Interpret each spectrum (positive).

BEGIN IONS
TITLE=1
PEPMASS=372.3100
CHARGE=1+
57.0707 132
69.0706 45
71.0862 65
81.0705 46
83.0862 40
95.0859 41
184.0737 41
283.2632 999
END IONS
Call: Composition C21H42NO4+; not identified further. tR 6.7 min.
Fragment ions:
  283.2632: C18H35O2+ loss of C3H7NO2
  95.0859: C7H11+
  83.0862: C6H11+
  81.0705: C6H9+
  71.0862: C5H11+
  69.0706: C5H9+
  57.0707: C4H9+

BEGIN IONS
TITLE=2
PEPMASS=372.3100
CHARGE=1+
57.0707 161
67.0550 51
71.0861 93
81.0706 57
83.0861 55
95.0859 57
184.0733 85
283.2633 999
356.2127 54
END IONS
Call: Composition C21H42NO4+; not identified further. tR 6.7 min.
Fragment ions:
  283.2633: C18H35O2+ loss of C3H7NO2
  95.0859: C7H11+
  83.0861: C6H11+
  81.0706: C6H9+
  71.0861: C5H11+
  67.0550: C5H7+
  57.0707: C4H9+

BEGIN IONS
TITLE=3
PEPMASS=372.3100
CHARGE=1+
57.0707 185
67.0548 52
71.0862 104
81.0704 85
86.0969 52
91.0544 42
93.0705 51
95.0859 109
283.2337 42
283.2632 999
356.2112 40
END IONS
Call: Composition C21H42NO4+; not identified further. tR 6.7 min.
Fragment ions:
  283.2632: C18H35O2+ loss of C3H7NO2
  95.0859: C7H11+
  93.0705: C7H9+
  91.0544: C7H7+
  86.0969: C5H12N+
  81.0704: C6H9+
  71.0862: C5H11+
  67.0548: C5H7+
  57.0707: C4H9+

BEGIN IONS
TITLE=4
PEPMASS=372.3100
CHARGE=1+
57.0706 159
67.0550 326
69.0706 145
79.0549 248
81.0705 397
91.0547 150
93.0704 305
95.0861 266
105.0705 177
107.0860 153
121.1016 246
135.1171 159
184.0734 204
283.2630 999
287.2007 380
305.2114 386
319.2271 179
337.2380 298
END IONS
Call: Composition C21H42NO4+; not identified further. tR 6.8 min.
Fragment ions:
  283.2630: C18H35O2+ loss of C3H7NO2
  135.1171: C10H15+
  121.1016: C9H13+
  107.0860: C8H11+
  105.0705: C8H9+
  95.0861: C7H11+
  93.0704: C7H9+
  91.0547: C7H7+
  81.0705: C6H9+
  79.0549: C6H7+
  69.0706: C5H9+
  67.0550: C5H7+
  57.0706: C4H9+

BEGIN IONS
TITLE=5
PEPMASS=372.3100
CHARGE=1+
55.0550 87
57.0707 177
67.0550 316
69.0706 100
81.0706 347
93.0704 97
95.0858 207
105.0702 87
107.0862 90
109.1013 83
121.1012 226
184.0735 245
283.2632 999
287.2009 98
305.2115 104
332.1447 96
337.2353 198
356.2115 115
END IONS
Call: Composition C21H42NO4+; not identified further. tR 6.8 min.
Fragment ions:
  283.2632: C18H35O2+ loss of C3H7NO2
  121.1012: C9H13+
  109.1013: C8H13+
  107.0862: C8H11+
  105.0702: C8H9+
  95.0858: C7H11+
  93.0704: C7H9+
  81.0706: C6H9+
  69.0706: C5H9+
  67.0550: C5H7+
  57.0707: C4H9+
  55.0550: C4H7+

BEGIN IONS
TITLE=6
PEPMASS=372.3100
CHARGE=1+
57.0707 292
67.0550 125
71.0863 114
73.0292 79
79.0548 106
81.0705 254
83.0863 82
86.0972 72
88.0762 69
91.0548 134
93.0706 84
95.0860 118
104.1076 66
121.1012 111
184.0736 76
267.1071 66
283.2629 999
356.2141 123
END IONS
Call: Composition C21H42NO4+; not identified further. tR 6.9 min.
Fragment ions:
  283.2629: C18H35O2+ loss of C3H7NO2
  121.1012: C9H13+
  104.1076: C5H14NO+
  95.0860: C7H11+
  93.0706: C7H9+
  91.0548: C7H7+
  88.0762: C4H10NO+
  86.0972: C5H12N+
  83.0863: C6H11+
  81.0705: C6H9+
  79.0548: C6H7+
  73.0292: C3H5O2+
  71.0863: C5H11+
  67.0550: C5H7+
  57.0707: C4H9+

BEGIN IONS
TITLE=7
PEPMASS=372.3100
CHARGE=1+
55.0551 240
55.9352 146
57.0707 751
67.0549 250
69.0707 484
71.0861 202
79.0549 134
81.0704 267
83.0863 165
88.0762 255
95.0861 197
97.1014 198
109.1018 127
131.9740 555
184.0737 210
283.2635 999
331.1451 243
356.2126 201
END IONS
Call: Composition C21H42NO4+; not identified further. tR 7.1 min.
Fragment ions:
  283.2635: C18H35O2+ loss of C3H7NO2
  109.1018: C8H13+
  97.1014: C7H13+
  95.0861: C7H11+
  88.0762: C4H10NO+
  83.0863: C6H11+
  81.0704: C6H9+
  79.0549: C6H7+
  71.0861: C5H11+
  69.0707: C5H9+
  67.0549: C5H7+
  57.0707: C4H9+
  55.0551: C4H7+

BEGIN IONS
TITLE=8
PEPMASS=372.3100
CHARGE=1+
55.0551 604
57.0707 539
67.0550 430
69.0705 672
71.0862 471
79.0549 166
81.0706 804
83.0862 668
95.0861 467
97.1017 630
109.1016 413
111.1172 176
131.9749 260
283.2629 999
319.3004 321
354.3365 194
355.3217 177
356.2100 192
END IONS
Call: Composition C21H42NO4+; not identified further. tR 7.1 min.
Fragment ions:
  283.2629: C18H35O2+ loss of C3H7NO2
  111.1172: C8H15+
  109.1016: C8H13+
  97.1017: C7H13+
  95.0861: C7H11+
  83.0862: C6H11+
  81.0706: C6H9+
  79.0549: C6H7+
  71.0862: C5H11+
  69.0705: C5H9+
  67.0550: C5H7+
  57.0707: C4H9+
  55.0551: C4H7+

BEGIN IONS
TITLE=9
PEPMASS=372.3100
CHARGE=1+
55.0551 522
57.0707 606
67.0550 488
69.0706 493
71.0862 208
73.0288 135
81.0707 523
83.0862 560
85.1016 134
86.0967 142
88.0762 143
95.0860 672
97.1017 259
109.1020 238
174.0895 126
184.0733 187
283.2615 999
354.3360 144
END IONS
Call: Composition C21H42NO4+; not identified further. tR 7.2 min.
Fragment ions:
  283.2615: C18H35O2+ loss of C3H7NO2
  109.1020: C8H13+
  97.1017: C7H13+
  95.0860: C7H11+
  88.0762: C4H10NO+
  86.0967: C5H12N+
  85.1016: C6H13+
  83.0862: C6H11+
  81.0707: C6H9+
  73.0288: C3H5O2+
  71.0862: C5H11+
  69.0706: C5H9+
  67.0550: C5H7+
  57.0707: C4H9+
  55.0551: C4H7+

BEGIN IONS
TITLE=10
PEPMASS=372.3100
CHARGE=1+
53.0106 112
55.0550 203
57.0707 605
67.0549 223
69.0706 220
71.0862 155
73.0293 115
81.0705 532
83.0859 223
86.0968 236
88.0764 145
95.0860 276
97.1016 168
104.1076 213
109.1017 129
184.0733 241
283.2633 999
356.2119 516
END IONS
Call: Composition C21H42NO4+; not identified further. tR 7.2 min.
Fragment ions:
  283.2633: C18H35O2+ loss of C3H7NO2
  109.1017: C8H13+
  104.1076: C5H14NO+
  97.1016: C7H13+
  95.0860: C7H11+
  88.0764: C4H10NO+
  86.0968: C5H12N+
  83.0859: C6H11+
  81.0705: C6H9+
  73.0293: C3H5O2+
  71.0862: C5H11+
  69.0706: C5H9+
  67.0549: C5H7+
  57.0707: C4H9+
  55.0550: C4H7+

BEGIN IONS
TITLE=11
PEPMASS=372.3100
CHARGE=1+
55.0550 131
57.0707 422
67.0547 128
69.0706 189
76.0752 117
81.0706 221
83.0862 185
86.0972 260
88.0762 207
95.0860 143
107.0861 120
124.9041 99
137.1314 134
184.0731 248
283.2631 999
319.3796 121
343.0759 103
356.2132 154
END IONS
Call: Composition C21H42NO4+; not identified further. tR 7.2 min.
Fragment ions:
  283.2631: C18H35O2+ loss of C3H7NO2
  137.1314: C10H17+
  107.0861: C8H11+
  95.0860: C7H11+
  88.0762: C4H10NO+
  86.0972: C5H12N+
  83.0862: C6H11+
  81.0706: C6H9+
  76.0752: C3H10NO+
  69.0706: C5H9+
  67.0547: C5H7+
  57.0707: C4H9+
  55.0550: C4H7+

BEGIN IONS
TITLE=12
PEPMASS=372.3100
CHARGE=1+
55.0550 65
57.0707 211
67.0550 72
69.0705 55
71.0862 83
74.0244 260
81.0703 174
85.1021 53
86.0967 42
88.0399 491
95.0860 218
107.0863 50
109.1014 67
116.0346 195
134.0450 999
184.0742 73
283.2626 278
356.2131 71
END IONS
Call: Composition C21H42NO4+; not identified further. Likely class: Carboxylic acids and derivatives. tR 7.3 min.
Fragment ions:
  283.2626: C18H35O2+ loss of C3H7NO2
  134.0450: C4H8NO4+
  116.0346: C4H6NO3+
  109.1014: C8H13+
  107.0863: C8H11+
  95.0860: C7H11+
  88.0399: C3H6NO2+
  86.0967: C5H12N+
  85.1021: C6H13+
  81.0703: C6H9+
  74.0244: C2H4NO2+
  71.0862: C5H11+
  69.0705: C5H9+
  67.0550: C5H7+
  57.0707: C4H9+
  55.0550: C4H7+

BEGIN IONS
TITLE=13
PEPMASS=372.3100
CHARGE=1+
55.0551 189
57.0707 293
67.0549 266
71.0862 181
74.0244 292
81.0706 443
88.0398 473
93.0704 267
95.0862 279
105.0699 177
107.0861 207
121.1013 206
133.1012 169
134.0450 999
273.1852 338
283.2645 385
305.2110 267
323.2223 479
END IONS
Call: Composition C21H42NO4+; not identified further. Likely class: Carboxylic acids and derivatives. tR 7.3 min.
Fragment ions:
  283.2645: C18H35O2+ loss of C3H7NO2
  134.0450: C4H8NO4+
  133.1012: C10H13+
  121.1013: C9H13+
  107.0861: C8H11+
  105.0699: C8H9+
  95.0862: C7H11+
  93.0704: C7H9+
  88.0398: C3H6NO2+
  81.0706: C6H9+
  74.0244: C2H4NO2+
  71.0862: C5H11+
  67.0549: C5H7+
  57.0707: C4H9+
  55.0551: C4H7+

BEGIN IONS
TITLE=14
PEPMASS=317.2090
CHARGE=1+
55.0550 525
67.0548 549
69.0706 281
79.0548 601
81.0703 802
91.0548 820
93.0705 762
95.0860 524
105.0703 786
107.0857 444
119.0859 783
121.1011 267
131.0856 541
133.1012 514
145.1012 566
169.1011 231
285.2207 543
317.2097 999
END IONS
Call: C20H29O3+; most likely C20H28O3 as [M+H]+. No structure assigned. tR 7.7 min.
Fragment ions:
  317.2097: precursor
  169.1011: C13H13+
  145.1012: C11H13+
  133.1012: C10H13+
  131.0856: C10H11+
  121.1011: C9H13+
  119.0859: C9H11+
  107.0857: C8H11+
  105.0703: C8H9+
  95.0860: C7H11+
  93.0705: C7H9+
  91.0548: C7H7+
  81.0703: C6H9+
  79.0548: C6H7+
  69.0706: C5H9+
  67.0548: C5H7+
  55.0550: C4H7+

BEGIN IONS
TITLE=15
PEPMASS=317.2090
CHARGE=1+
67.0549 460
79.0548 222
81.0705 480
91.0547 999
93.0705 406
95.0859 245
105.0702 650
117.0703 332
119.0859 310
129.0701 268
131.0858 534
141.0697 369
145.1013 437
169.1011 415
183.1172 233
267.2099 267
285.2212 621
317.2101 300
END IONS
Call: Tentative composition C20H29O3+. tR 7.7 min.
Fragment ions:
  317.2101: precursor
  183.1172: C14H15+
  169.1011: C13H13+
  145.1013: C11H13+
  141.0697: C11H9+
  131.0858: C10H11+
  129.0701: C10H9+
  119.0859: C9H11+
  117.0703: C9H9+
  105.0702: C8H9+
  95.0859: C7H11+
  93.0705: C7H9+
  91.0547: C7H7+
  81.0705: C6H9+
  79.0548: C6H7+
  67.0549: C5H7+

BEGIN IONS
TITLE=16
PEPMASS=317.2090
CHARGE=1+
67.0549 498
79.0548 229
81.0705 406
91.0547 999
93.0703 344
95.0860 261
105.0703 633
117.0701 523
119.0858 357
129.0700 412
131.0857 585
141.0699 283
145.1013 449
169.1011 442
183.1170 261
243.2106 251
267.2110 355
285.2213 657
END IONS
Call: Tentative composition C20H29O3+. tR 7.7 min.
Fragment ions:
  243.2106: C18H27+ loss of C2H2O3
  183.1170: C14H15+
  169.1011: C13H13+
  145.1013: C11H13+
  141.0699: C11H9+
  131.0857: C10H11+
  129.0700: C10H9+
  119.0858: C9H11+
  117.0701: C9H9+
  105.0703: C8H9+
  95.0860: C7H11+
  93.0703: C7H9+
  91.0547: C7H7+
  81.0705: C6H9+
  79.0548: C6H7+
  67.0549: C5H7+

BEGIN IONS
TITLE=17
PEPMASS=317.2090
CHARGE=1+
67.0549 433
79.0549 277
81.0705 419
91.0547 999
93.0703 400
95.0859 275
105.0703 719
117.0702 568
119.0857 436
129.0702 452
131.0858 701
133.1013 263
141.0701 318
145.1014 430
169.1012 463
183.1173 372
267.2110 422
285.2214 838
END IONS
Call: Tentative composition C20H29O3+. tR 7.7 min.
Fragment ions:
  183.1173: C14H15+
  169.1012: C13H13+
  145.1014: C11H13+
  141.0701: C11H9+
  133.1013: C10H13+
  131.0858: C10H11+
  129.0702: C10H9+
  119.0857: C9H11+
  117.0702: C9H9+
  105.0703: C8H9+
  95.0859: C7H11+
  93.0703: C7H9+
  91.0547: C7H7+
  81.0705: C6H9+
  79.0549: C6H7+
  67.0549: C5H7+

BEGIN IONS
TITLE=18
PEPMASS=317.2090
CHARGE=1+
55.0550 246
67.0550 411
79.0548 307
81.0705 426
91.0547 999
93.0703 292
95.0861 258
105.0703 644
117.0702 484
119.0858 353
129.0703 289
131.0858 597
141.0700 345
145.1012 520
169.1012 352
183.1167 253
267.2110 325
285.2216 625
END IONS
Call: Tentative composition C20H29O3+. tR 7.8 min.
Fragment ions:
  183.1167: C14H15+
  169.1012: C13H13+
  145.1012: C11H13+
  141.0700: C11H9+
  131.0858: C10H11+
  129.0703: C10H9+
  119.0858: C9H11+
  117.0702: C9H9+
  105.0703: C8H9+
  95.0861: C7H11+
  93.0703: C7H9+
  91.0547: C7H7+
  81.0705: C6H9+
  79.0548: C6H7+
  67.0550: C5H7+
  55.0550: C4H7+

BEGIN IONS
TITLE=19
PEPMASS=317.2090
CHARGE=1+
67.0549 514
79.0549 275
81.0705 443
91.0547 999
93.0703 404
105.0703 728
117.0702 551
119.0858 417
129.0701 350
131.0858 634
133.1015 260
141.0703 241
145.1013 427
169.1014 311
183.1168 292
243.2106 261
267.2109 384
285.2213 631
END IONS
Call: Tentative composition C20H29O3+. tR 7.8 min.
Fragment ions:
  243.2106: C18H27+ loss of C2H2O3
  183.1168: C14H15+
  169.1014: C13H13+
  145.1013: C11H13+
  141.0703: C11H9+
  133.1015: C10H13+
  131.0858: C10H11+
  129.0701: C10H9+
  119.0858: C9H11+
  117.0702: C9H9+
  105.0703: C8H9+
  93.0703: C7H9+
  91.0547: C7H7+
  81.0705: C6H9+
  79.0549: C6H7+
  67.0549: C5H7+

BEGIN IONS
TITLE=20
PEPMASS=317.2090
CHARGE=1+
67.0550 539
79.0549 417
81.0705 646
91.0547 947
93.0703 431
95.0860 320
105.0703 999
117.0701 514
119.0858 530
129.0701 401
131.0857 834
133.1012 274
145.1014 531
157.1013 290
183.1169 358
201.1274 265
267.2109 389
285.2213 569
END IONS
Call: Tentative composition C20H29O3+. tR 7.8 min.
Fragment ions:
  201.1274: C14H17O+
  183.1169: C14H15+
  157.1013: C12H13+
  145.1014: C11H13+
  133.1012: C10H13+
  131.0857: C10H11+
  129.0701: C10H9+
  119.0858: C9H11+
  117.0701: C9H9+
  105.0703: C8H9+
  95.0860: C7H11+
  93.0703: C7H9+
  91.0547: C7H7+
  81.0705: C6H9+
  79.0549: C6H7+
  67.0550: C5H7+

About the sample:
Species: Papio
MS platform: Q Exactive
Preparation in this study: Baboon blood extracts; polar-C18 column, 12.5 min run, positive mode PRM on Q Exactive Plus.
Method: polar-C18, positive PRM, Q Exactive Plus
Material: blood
Study: Massive UTEP BB Pos PRM 04192019
